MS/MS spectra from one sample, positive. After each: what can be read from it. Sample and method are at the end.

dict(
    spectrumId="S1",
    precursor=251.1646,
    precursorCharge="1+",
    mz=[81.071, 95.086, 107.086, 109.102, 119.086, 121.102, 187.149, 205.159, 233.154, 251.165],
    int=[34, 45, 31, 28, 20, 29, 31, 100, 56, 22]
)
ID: Composition C15H23O3+; not identified further. Retention 14.2 min.
Annotated peaks: 251.165 = C15H23O3+ (precursor); 233.154 = C15H21O2+ loss of H2O; 205.159 = C14H21O+ loss of CH2O2; 187.149 = C14H19+ loss of CH2O2 + H2O; 121.102 = C9H13+; 119.086 = C9H11+; 109.102 = C8H13+; 107.086 = C8H11+; 95.086 = C7H11+; 81.071 = C6H9+

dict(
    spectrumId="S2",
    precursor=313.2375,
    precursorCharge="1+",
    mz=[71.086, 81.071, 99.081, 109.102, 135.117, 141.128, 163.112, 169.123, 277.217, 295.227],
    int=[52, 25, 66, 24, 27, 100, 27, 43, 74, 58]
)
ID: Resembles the [M+H]+ spectrum of FA 18:2;O (m/z 297.2424); the precursor differs by +O. That gives C18H32O4 ([M+H]+). Treat the relationship as a lead only. Retention 14.1 min.
Annotated peaks: 295.227 = C18H31O3+ loss of H2O; 277.217 = C18H29O2+ loss of 2 H2O; 169.123 = C10H17O2+; 163.112 = C11H15O+; 135.117 = C10H15+; 109.102 = C8H13+; 99.081 = C6H11O+; 81.071 = C6H9+; 71.086 = C5H11+

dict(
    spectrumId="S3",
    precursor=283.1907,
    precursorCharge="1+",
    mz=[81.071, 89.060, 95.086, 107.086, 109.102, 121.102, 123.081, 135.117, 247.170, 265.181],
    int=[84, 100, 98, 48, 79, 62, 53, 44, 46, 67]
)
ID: Ion C16H27O4+, likely [M+H]+ of C16H26O4; structure open. Retention 14.2 min.
Annotated peaks: 265.181 = C16H25O3+ loss of H2O; 247.170 = C16H23O2+ loss of 2 H2O; 135.117 = C10H15+; 123.081 = C8H11O+; 121.102 = C9H13+; 109.102 = C8H13+; 107.086 = C8H11+; 95.086 = C7H11+; 81.071 = C6H9+

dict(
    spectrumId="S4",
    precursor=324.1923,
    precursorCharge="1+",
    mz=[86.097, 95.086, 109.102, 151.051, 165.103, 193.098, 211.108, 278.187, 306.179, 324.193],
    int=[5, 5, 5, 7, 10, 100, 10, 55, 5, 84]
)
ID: Ion C16H26N3O4+, likely [M+H]+ of C16H25N3O4; structure open. Class: Carboxylic acids and derivatives. Retention 14.2 min.
Annotated peaks: 324.193 = C16H26N3O4+ (precursor); 278.187 = C15H24N3O2+ loss of CH2O2; 211.108 = C10H15N2O3+; 193.098 = C10H13N2O2+; 165.103 = C9H13N2O+; 151.051 = C7H7N2O2+; 109.102 = C8H13+; 95.086 = C7H11+; 86.097 = C5H12N+

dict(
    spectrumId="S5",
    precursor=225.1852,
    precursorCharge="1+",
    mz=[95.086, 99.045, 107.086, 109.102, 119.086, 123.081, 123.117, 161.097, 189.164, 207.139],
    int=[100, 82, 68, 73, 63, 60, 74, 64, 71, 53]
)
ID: Composition C14H25O2+; not identified further. Retention 14.2 min.
Annotated peaks: 189.164 = C14H21+ loss of 2 H2O; 123.117 = C9H15+; 123.081 = C8H11O+; 119.086 = C9H11+; 109.102 = C8H13+; 107.086 = C8H11+; 99.045 = C5H7O2+; 95.086 = C7H11+

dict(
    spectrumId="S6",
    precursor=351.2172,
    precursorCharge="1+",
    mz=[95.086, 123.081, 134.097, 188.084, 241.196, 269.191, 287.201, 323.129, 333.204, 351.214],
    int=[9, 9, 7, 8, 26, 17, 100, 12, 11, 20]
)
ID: Composition C20H31O5+; not identified further. Retention 14.0 min.
Annotated peaks: 351.214 = C20H31O5+ (precursor); 287.201 = C19H27O2+ loss of CH2O2 + H2O; 269.191 = C19H25O+ loss of CH6O4; 241.196 = C18H25+; 123.081 = C8H11O+; 95.086 = C7H11+

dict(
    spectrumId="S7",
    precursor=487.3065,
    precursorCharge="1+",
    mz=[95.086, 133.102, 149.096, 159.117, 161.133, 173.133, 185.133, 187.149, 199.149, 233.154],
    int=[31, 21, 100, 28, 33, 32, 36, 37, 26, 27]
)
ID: Composition C29H43O6+; not identified further. Retention 14.1 min.
Annotated peaks: 233.154 = C15H21O2+; 199.149 = C15H19+; 187.149 = C14H19+; 185.133 = C14H17+; 173.133 = C13H17+; 161.133 = C12H17+; 159.117 = C12H15+; 149.096 = C10H13O+; 133.102 = C10H13+; 95.086 = C7H11+

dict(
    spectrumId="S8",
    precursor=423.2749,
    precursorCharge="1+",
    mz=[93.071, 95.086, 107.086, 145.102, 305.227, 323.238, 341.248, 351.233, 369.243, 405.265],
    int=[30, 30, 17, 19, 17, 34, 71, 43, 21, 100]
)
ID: Level 3: related to the [M+H]+ ion of 12-Ketolithocholic acid, CC(CCC(=O)O)C1CCC2C3CCC4CC(O)CCC4(C)C3CC(=O)C12C, with +O2 (+31.9898 Da). That gives C24H38O6 ([M+H]+). The scaffold is a hypothesis. Retention 13.9 min.
Annotated peaks: 405.265 = C24H37O5+ loss of H2O; 369.243 = C24H33O3+ loss of 3 H2O; 351.233 = C24H31O2+ loss of H8O4; 341.248 = C23H33O2+ loss of CH6O4; 145.102 = C11H13+; 107.086 = C8H11+; 95.086 = C7H11+; 93.071 = C7H9+

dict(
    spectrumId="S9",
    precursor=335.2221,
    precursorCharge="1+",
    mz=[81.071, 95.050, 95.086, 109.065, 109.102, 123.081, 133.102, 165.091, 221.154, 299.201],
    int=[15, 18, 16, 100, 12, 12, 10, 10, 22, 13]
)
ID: Ion C20H31O4+, likely [M+H]+ of C20H30O4; structure open. Retention 14.2 min.
Annotated peaks: 299.201 = C20H27O2+ loss of 2 H2O; 221.154 = C14H21O2+; 165.091 = C10H13O2+; 133.102 = C10H13+; 123.081 = C8H11O+; 109.102 = C8H13+; 109.065 = C7H9O+; 95.086 = C7H11+; 95.050 = C6H7O+; 81.071 = C6H9+

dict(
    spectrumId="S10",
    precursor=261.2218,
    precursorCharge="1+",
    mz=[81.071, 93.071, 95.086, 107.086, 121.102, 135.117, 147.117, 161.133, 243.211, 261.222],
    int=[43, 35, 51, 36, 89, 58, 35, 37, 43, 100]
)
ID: Composition C18H29O+; not identified further. Retention 13.9 min.
Annotated peaks: 261.222 = C18H29O+ (precursor); 243.211 = C18H27+ loss of H2O; 161.133 = C12H17+; 147.117 = C11H15+; 135.117 = C10H15+; 121.102 = C9H13+; 107.086 = C8H11+; 95.086 = C7H11+; 93.071 = C7H9+; 81.071 = C6H9+

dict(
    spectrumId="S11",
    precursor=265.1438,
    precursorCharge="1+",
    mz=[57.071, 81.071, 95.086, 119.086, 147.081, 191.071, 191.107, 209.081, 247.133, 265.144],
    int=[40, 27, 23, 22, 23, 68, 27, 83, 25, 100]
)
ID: Composition C15H21O4+; not identified further. Retention 14.1 min.
Annotated peaks: 265.144 = C15H21O4+ (precursor); 247.133 = C15H19O3+ loss of H2O; 209.081 = C11H13O4+ loss of C4H8; 191.107 = C12H15O2+ loss of C3H6O2; 191.071 = C11H11O3+ loss of C4H10O; 147.081 = C10H11O+; 119.086 = C9H11+; 95.086 = C7H11+; 81.071 = C6H9+; 57.071 = C4H9+

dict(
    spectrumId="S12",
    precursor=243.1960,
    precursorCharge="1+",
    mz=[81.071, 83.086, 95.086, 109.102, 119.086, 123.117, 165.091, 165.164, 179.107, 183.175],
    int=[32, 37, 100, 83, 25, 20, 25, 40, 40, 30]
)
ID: Composition C14H27O3+; not identified further. Retention 14.0 min.
Annotated peaks: 183.175 = C12H23O+ loss of C2H4O2; 165.164 = C12H21+ loss of C2H6O3; 123.117 = C9H15+; 119.086 = C9H11+; 109.102 = C8H13+; 95.086 = C7H11+; 83.086 = C6H11+; 81.071 = C6H9+
Ranked candidates for C14H26O3 [M+H]+: [(Z)-12-hydroxydodec-9-enyl] acetate, CC(=O)OCCCCCCCCC=CCCO (15%); none of these (85%)

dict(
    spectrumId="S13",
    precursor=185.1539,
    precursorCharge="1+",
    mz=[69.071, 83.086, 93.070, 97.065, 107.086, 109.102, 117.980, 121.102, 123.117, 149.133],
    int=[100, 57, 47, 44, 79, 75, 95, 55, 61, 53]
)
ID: Ion C11H21O2+, likely [M+H]+ of C11H20O2; structure open. Retention 14.1 min.
Annotated peaks: 149.133 = C11H17+ loss of 2 H2O; 123.117 = C9H15+ loss of C2H6O2; 121.102 = C9H13+ loss of C2H8O2; 109.102 = C8H13+ loss of C3H8O2; 107.086 = C8H11+ loss of C3H10O2; 97.065 = C6H9O+ loss of C5H12O; 93.070 = C7H9+ loss of C4H12O2; 83.086 = C6H11+; 69.071 = C5H9+

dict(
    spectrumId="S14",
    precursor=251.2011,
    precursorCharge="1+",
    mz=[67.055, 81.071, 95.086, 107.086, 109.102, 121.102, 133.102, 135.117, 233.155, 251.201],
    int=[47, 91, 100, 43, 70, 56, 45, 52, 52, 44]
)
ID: Composition C16H27O2+; not identified further. Retention 14.0 min.
Annotated peaks: 251.201 = C16H27O2+ (precursor); 135.117 = C10H15+; 133.102 = C10H13+; 121.102 = C9H13+; 109.102 = C8H13+; 107.086 = C8H11+; 95.086 = C7H11+; 81.071 = C6H9+; 67.055 = C5H7+

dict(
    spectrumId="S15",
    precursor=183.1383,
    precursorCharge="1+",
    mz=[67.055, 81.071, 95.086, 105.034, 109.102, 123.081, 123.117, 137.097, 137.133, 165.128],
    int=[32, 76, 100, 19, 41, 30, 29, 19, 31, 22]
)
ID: Composition C11H19O2+; not identified further. Retention 14.0 min.
Annotated peaks: 165.128 = C11H17O+ loss of H2O; 137.133 = C10H17+ loss of CH2O2; 137.097 = C9H13O+ loss of C2H6O; 123.117 = C9H15+ loss of C2H4O2; 123.081 = C8H11O+ loss of C3H8O; 109.102 = C8H13+ loss of C3H6O2; 95.086 = C7H11+ loss of C4H8O2; 81.071 = C6H9+; 67.055 = C5H7+

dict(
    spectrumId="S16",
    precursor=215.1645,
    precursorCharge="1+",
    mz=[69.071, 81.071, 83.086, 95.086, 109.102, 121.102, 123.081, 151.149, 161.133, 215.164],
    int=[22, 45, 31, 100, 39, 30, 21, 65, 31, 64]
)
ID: Level 3: related to the [M+H-H2O]+ ion of Dodecanedioic acid, O=C(O)CCCCCCCCCCC(=O)O, with +H2 (+2.0157 Da). Ion formula C12H23O3+. Reads as two more hydrogens (a reduced form). The formula is firmer than the structure. Retention 14.1 min.
Annotated peaks: 215.164 = C12H23O3+ (precursor); 161.133 = C12H17+ loss of 3 H2O; 151.149 = C11H19+ loss of CH2O2 + H2O; 121.102 = C9H13+ loss of C3H10O3; 109.102 = C8H13+; 95.086 = C7H11+; 83.086 = C6H11+; 81.071 = C6H9+; 69.071 = C5H9+

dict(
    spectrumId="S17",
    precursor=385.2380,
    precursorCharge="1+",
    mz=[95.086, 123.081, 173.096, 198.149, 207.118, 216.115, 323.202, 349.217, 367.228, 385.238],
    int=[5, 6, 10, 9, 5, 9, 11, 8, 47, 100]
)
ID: Composition C24H33O4+; not identified further. Retention 14.1 min.
Annotated peaks: 385.238 = C24H33O4+ (precursor); 367.228 = C24H31O3+ loss of H2O; 349.217 = C24H29O2+ loss of 2 H2O; 323.202 = C22H27O2+ loss of C2H6O2; 216.115 = C14H16O2+•; 207.118 = C16H15+; 173.096 = C12H13O+; 123.081 = C8H11O+; 95.086 = C7H11+

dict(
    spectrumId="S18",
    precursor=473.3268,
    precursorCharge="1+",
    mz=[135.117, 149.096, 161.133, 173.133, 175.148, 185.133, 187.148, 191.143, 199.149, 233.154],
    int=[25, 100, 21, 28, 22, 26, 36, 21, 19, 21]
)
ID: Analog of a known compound (C=C(C)C1CCC2(C(=O)O)CCC3(C)C(CCC4C5(C)CCC(=O)C(C)(C)C5C(O)CC43C)C12); mass difference +1.9793, +O -CH2. Formula C29H44O5, [M+H]+. The scaffold is a hypothesis. Retention 14.0 min.
Annotated peaks: 233.154 = C15H21O2+; 199.149 = C15H19+; 191.143 = C13H19O+; 187.148 = C14H19+; 185.133 = C14H17+; 175.148 = C13H19+; 173.133 = C13H17+; 161.133 = C12H17+; 149.096 = C10H13O+; 135.117 = C10H15+

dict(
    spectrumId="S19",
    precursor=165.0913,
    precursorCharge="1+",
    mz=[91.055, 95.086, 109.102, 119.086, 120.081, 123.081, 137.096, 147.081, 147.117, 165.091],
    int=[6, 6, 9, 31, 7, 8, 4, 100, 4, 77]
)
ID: Composition C10H13O2+; not identified further. Retention 14.2 min.
Annotated peaks: 165.091 = C10H13O2+ (precursor); 147.081 = C10H11O+ loss of H2O; 137.096 = C9H13O+ loss of CO; 123.081 = C8H11O+ loss of C2H2O; 119.086 = C9H11+ loss of CH2O2; 109.102 = C8H13+ loss of C2O2; 95.086 = C7H11+ loss of C3H2O2; 91.055 = C7H7+ loss of C3H6O2

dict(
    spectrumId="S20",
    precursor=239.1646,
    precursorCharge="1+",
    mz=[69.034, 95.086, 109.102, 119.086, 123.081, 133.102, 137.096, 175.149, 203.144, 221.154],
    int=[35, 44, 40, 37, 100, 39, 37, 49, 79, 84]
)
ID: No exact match. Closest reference: 5-hydroxyculmorin, CC1(C)C(O)CCC2(C)C3C(O)CC2(C)C(O)C31 ([M+H-H2O]+ 237.1849), shifted by +1.9793 (+O -CH2). That gives C14H23O3+. The formula is firmer than the structure. Retention 14.1 min.
Annotated peaks: 221.154 = C14H21O2+ loss of H2O; 203.144 = C14H19O+ loss of 2 H2O; 175.149 = C13H19+ loss of CH2O2 + H2O; 137.096 = C9H13O+; 133.102 = C10H13+; 123.081 = C8H11O+; 119.086 = C9H11+; 109.102 = C8H13+; 95.086 = C7H11+; 69.034 = C4H5O+

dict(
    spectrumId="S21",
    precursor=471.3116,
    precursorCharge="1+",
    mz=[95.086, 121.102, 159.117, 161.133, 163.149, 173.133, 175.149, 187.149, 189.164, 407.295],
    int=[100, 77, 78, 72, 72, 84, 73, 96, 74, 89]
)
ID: Composition C29H43O5+; not identified further. Retention 14.3 min.
Annotated peaks: 407.295 = C28H39O2+ loss of CH2O2 + H2O; 189.164 = C14H21+; 187.149 = C14H19+; 175.149 = C13H19+; 173.133 = C13H17+; 163.149 = C12H19+; 161.133 = C12H17+; 159.117 = C12H15+; 121.102 = C9H13+; 95.086 = C7H11+

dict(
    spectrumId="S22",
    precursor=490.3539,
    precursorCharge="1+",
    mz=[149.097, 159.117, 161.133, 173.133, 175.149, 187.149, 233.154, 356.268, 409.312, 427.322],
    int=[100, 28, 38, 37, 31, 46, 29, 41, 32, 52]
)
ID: Composition C29H48NO5+; not identified further. Retention 14.0 min.
Annotated peaks: 427.322 = C28H43O3+ loss of CH5NO2; 409.312 = C28H41O2+ loss of CH7NO3; 233.154 = C15H21O2+; 187.149 = C14H19+; 175.149 = C13H19+; 173.133 = C13H17+; 161.133 = C12H17+; 159.117 = C12H15+; 149.097 = C10H13O+

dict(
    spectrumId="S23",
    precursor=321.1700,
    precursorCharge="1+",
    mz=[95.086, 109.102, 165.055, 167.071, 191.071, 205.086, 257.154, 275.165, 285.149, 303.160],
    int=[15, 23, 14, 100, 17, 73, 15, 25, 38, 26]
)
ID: Composition C18H25O5+; not identified further. Retention 14.2 min.
Annotated peaks: 303.160 = C18H23O4+ loss of H2O; 285.149 = C18H21O3+ loss of 2 H2O; 275.165 = C17H23O3+ loss of CH2O2; 257.154 = C17H21O2+ loss of CH2O2 + H2O; 205.086 = C12H13O3+; 191.071 = C11H11O3+; 167.071 = C9H11O3+; 165.055 = C9H9O3+; 109.102 = C8H13+; 95.086 = C7H11+

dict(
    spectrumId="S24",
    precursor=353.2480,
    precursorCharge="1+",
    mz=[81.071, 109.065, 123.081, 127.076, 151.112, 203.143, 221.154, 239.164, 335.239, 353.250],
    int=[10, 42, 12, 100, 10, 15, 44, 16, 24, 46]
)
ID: Composition C24H33O2+; not identified further. Possibly formed in the source. Retention 14.2 min.
Annotated peaks: 353.250 = C24H33O2+ (precursor); 335.239 = C24H31O+ loss of H2O; 221.154 = C14H21O2+; 203.143 = C14H19O+; 151.112 = C10H15O+; 127.076 = C7H11O2+; 123.081 = C8H11O+; 109.065 = C7H9O+; 81.071 = C6H9+

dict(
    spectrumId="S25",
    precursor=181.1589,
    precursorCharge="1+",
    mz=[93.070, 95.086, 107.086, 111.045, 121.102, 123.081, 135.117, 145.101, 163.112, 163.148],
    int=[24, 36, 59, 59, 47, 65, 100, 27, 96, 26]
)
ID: Composition C12H21O+; not identified further. Retention 14.2 min.
Annotated peaks: 163.148 = C12H19+ loss of H2O; 135.117 = C10H15+ loss of C2H6O; 123.081 = C8H11O+ loss of C4H10; 121.102 = C9H13+ loss of C3H8O; 107.086 = C8H11+ loss of C4H10O; 95.086 = C7H11+ loss of C5H10O; 93.070 = C7H9+ loss of C5H12O

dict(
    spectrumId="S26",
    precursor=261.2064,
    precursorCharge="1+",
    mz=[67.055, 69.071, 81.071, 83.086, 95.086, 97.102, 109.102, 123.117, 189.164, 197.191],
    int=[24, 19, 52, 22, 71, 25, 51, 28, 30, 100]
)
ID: Ion C14H29O4+, likely [M+H]+ of C14H28O4; structure open. Retention 14.3 min.
Annotated peaks: 197.191 = C13H25O+ loss of CH2O2 + H2O; 189.164 = C14H21+ loss of H8O4; 123.117 = C9H15+; 109.102 = C8H13+; 97.102 = C7H13+; 95.086 = C7H11+; 83.086 = C6H11+; 81.071 = C6H9+; 69.071 = C5H9+; 67.055 = C5H7+
Ranked candidates for C14H28O4 [M+H]+: 2,14-dihydroxytetradecanoic acid, O=C(O)C(O)CCCCCCCCCCCCO (43%); none of these (57%)

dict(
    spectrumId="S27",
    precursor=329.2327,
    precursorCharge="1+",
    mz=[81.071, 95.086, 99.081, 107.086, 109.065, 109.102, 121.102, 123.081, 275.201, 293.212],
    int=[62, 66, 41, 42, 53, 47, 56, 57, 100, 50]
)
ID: Composition C18H33O5+; not identified further. Retention 14.0 min.
Annotated peaks: 293.212 = C18H29O3+ loss of 2 H2O; 275.201 = C18H27O2+ loss of 3 H2O; 123.081 = C8H11O+; 121.102 = C9H13+; 109.102 = C8H13+; 109.065 = C7H9O+; 107.086 = C8H11+; 99.081 = C6H11O+; 95.086 = C7H11+; 81.071 = C6H9+

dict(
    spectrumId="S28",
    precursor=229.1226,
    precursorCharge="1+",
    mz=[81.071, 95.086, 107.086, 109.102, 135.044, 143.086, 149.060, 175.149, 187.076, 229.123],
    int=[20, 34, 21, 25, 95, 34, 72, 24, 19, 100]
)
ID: Composition C15H17O2+; not identified further. Retention 14.0 min.
Annotated peaks: 229.123 = C15H17O2+ (precursor); 187.076 = C12H11O2+ loss of C3H6; 149.060 = C9H9O2+ loss of C6H8; 143.086 = C11H11+ loss of C4H6O2; 135.044 = C8H7O2+ loss of C7H10; 109.102 = C8H13+; 107.086 = C8H11+; 95.086 = C7H11+; 81.071 = C6H9+

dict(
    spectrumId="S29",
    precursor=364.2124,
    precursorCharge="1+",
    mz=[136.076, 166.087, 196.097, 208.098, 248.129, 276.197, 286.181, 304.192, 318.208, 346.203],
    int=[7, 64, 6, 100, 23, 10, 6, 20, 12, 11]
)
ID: Ion C20H30NO5+, likely [M+H]+ of C20H29NO5; structure open. Retention 13.9 min.
Annotated peaks: 346.203 = C20H28NO4+ loss of H2O; 318.208 = C19H28NO3+ loss of CH2O2; 304.192 = C18H26NO3+ loss of C2H4O2; 286.181 = C18H24NO2+ loss of C2H6O3; 276.197 = C17H26NO2+ loss of C3H4O3; 248.129 = C14H18NO3+; 208.098 = C11H14NO3+; 196.097 = C10H14NO3+; 166.087 = C9H12NO2+; 136.076 = C8H10NO+

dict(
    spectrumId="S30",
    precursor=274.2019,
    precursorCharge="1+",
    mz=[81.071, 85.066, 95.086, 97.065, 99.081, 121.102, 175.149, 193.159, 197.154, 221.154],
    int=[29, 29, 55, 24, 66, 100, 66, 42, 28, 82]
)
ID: Composition C14H28NO4+; not identified further. Retention 14.1 min.
Annotated peaks: 221.154 = C14H21O2+ loss of 2 H2O + NH3; 197.154 = C12H21O2+ loss of C2H7NO2; 193.159 = C13H21O+ loss of CH7NO3; 175.149 = C13H19+ loss of CH9NO4; 121.102 = C9H13+; 99.081 = C6H11O+; 97.065 = C6H9O+; 95.086 = C7H11+; 85.066 = C5H9O+; 81.071 = C6H9+

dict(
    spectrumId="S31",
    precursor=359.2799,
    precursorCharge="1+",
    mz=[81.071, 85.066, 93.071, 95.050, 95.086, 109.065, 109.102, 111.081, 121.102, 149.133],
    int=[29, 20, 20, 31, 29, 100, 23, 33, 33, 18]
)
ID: Composition C20H39O5+; not identified further. Retention 14.2 min.
Annotated peaks: 149.133 = C11H17+; 121.102 = C9H13+; 111.081 = C7H11O+; 109.102 = C8H13+; 109.065 = C7H9O+; 95.086 = C7H11+; 95.050 = C6H7O+; 93.071 = C7H9+; 85.066 = C5H9O+; 81.071 = C6H9+

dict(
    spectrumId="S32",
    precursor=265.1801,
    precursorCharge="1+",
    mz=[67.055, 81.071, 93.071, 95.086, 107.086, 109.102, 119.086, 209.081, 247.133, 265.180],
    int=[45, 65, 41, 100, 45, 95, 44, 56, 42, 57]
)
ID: Composition C16H25O3+; not identified further. Retention 14.1 min.
Annotated peaks: 265.180 = C16H25O3+ (precursor); 119.086 = C9H11+; 109.102 = C8H13+; 107.086 = C8H11+; 95.086 = C7H11+; 93.071 = C7H9+; 81.071 = C6H9+; 67.055 = C5H7+

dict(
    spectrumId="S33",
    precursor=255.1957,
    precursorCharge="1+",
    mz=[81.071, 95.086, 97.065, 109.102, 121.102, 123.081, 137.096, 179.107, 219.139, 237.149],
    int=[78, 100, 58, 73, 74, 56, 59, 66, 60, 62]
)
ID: Ion C15H27O3+, likely [M+H]+ of C15H26O3; structure open. Retention 14.2 min.
Annotated peaks: 137.096 = C9H13O+; 123.081 = C8H11O+; 121.102 = C9H13+; 109.102 = C8H13+; 97.065 = C6H9O+; 95.086 = C7H11+; 81.071 = C6H9+

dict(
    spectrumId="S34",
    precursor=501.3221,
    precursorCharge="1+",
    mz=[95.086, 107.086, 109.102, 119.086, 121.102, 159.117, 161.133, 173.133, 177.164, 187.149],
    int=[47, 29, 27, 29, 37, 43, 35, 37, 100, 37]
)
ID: Composition C30H45O6+; not identified further. Class: Prenol lipids. Retention 14.1 min.
Annotated peaks: 187.149 = C14H19+; 177.164 = C13H21+; 173.133 = C13H17+; 161.133 = C12H17+; 159.117 = C12H15+; 121.102 = C9H13+; 119.086 = C9H11+; 109.102 = C8H13+; 107.086 = C8H11+; 95.086 = C7H11+

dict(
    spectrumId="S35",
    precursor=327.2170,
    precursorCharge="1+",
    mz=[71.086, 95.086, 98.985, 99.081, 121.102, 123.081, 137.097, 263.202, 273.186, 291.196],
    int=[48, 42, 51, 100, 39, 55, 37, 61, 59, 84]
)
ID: Ion formula probably C18H31O5+. Retention 14.0 min.
Annotated peaks: 291.196 = C18H27O3+ loss of 2 H2O; 273.186 = C18H25O2+ loss of 3 H2O; 263.202 = C17H27O2+ loss of CH2O2 + H2O; 137.097 = C9H13O+; 123.081 = C8H11O+; 121.102 = C9H13+; 99.081 = C6H11O+; 95.086 = C7H11+; 71.086 = C5H11+

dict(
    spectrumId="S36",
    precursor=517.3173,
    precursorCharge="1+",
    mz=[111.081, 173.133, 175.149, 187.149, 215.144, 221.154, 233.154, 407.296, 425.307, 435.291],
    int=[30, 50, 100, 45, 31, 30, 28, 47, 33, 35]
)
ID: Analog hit: ilexgeninA | CC1CCC2(C(=O)O)CCC3(C)C(=CCC4C5(C)CCC(O)C(C)(C(=O)O)C5CCC43C)C2C1(C)O | [M+H]+ | delta +13.9793 | +O -H2. Formula C30H44O7, [M+H]+. The scaffold is a hypothesis. Retention 14.3 min.
Annotated peaks: 435.291 = C29H39O3+ loss of CH6O4; 407.296 = C28H39O2+; 233.154 = C15H21O2+; 221.154 = C14H21O2+; 215.144 = C15H19O+; 187.149 = C14H19+; 175.149 = C13H19+; 173.133 = C13H17+

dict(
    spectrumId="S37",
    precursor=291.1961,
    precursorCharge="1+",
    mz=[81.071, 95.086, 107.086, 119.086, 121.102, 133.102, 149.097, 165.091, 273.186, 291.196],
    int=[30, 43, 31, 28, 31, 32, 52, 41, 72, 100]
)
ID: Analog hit: FA 18:2;O3 | [M+H-2H2O]+ | delta -2.0157 | -H2. Ion formula C18H27O3+. The scaffold is a hypothesis. Retention 13.9 min.
Annotated peaks: 291.196 = C18H27O3+ (precursor); 273.186 = C18H25O2+ loss of H2O; 149.097 = C10H13O+; 133.102 = C10H13+; 121.102 = C9H13+; 119.086 = C9H11+; 107.086 = C8H11+; 95.086 = C7H11+; 81.071 = C6H9+

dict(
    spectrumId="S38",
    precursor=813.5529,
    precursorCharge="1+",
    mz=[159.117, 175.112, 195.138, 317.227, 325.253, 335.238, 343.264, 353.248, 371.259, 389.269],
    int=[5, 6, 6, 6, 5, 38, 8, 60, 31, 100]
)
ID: Composition C48H77O10+; not identified further. Retention 14.1 min.
Annotated peaks: 389.269 = C24H37O4+; 371.259 = C24H35O3+; 353.248 = C24H33O2+; 343.264 = C23H35O2+; 335.238 = C24H31O+; 325.253 = C23H33O+; 317.227 = C24H29+; 195.138 = C12H19O2+; 175.112 = C12H15O+; 159.117 = C12H15+

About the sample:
Sample origin: Mus musculus
Acquired on: Q-Exactive
Study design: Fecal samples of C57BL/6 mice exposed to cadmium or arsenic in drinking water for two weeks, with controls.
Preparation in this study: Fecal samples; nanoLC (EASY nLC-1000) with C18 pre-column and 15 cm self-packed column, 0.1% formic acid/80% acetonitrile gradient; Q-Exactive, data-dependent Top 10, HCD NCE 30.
Method: nanoLC Q-Exactive positive DDA
Medium: drinking water
Strain: C57BL/6
Time: 2 weeks exposure
Material: feces
Dataset: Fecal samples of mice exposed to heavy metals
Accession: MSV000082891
